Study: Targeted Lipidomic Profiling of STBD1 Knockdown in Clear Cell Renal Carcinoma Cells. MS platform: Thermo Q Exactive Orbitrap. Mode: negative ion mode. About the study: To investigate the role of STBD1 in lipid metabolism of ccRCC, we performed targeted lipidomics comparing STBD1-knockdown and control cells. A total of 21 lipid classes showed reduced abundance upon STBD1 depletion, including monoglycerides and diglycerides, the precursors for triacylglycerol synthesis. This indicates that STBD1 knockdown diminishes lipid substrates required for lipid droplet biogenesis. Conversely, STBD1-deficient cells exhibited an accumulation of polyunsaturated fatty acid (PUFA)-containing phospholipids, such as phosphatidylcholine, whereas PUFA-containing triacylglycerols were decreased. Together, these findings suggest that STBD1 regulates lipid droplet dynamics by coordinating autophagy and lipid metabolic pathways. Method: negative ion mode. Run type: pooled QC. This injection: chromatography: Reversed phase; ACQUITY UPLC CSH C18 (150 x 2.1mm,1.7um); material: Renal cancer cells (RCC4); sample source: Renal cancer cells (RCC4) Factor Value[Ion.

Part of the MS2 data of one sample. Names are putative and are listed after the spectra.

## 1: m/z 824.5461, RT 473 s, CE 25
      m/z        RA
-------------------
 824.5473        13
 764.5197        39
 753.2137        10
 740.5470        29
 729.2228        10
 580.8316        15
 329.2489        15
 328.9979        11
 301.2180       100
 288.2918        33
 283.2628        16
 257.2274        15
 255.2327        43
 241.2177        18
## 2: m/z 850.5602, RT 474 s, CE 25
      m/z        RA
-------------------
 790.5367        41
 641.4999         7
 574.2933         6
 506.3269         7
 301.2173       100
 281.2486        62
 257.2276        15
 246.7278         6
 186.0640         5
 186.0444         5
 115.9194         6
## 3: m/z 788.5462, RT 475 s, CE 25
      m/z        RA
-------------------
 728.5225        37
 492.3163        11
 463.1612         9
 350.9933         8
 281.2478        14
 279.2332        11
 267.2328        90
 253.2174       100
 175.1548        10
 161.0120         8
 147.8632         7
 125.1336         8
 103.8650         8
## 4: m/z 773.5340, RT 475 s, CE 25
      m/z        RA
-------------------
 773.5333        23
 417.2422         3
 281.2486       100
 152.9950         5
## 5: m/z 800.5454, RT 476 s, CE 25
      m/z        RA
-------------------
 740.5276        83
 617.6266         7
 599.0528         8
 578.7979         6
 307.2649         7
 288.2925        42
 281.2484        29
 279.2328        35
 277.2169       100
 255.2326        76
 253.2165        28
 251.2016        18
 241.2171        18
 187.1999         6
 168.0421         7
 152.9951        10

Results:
1 (824.5461): Fragments are those of a phosphatidylcholine. Mass fits PC 16:0_20:5, C44H78NO8P, as [M+HCOO]-.
Annotated peaks: 241.2177: C15H29O2-; 255.2327: C16H31O2-; 257.2274: C19H29-; 301.2180: C20H29O2-; 329.2489: C22H33O2-; 740.5470: C45H74NO7- (H5O3P lost); 824.5473: precursor
2 (850.5602): Head-group and chain ions give phosphatidylcholine: PC 18:1_20:5, C46H80NO8P, [M+HCOO]-. Double-bond positions are not determined.
Annotated peaks: 257.2276: C19H29-; 281.2486: C18H33O2-; 301.2173: C20H29O2-; 790.5367: C45H77NO8P- (C2H4O2 lost)
3 (788.5462): Lipid: PC 16:1_17:1 (C41H78NO8P, [M+HCOO]-). Double-bond positions are not determined.
Annotated peaks: 125.1336: C9H17-; 253.2174: C16H29O2-; 267.2328: C17H31O2-; 279.2332: C18H31O2-; 281.2478: C18H33O2-; 728.5225: C40H75NO8P- (C2H4O2 lost)
4 (773.5340): Fragments are those of a phosphatidylglycerol (or its isomer BMP). Mass fits PG 18:1_18:1, C42H79O10P, as [M-H]-. Chain lengths come from the fragments; sn-positions and double-bond positions are open.
Annotated peaks: 152.9950: C3H6O5P-; 281.2486: C18H33O2-; 773.5333: precursor
5 (800.5454): [M+HCOO]- of PC 34:3, C42H78NO8P (rule-based lipid annotation).
Annotated peaks: 152.9951: C3H6O5P-; 168.0421: C4H11NO4P-; 241.2171: C15H29O2-; 251.2016: C16H27O2-; 253.2165: C16H29O2-; 255.2326: C16H31O2-; 277.2169: C18H29O2-; 279.2328: C18H31O2-; 281.2484: C18H33O2-; 307.2649: C20H35O2-
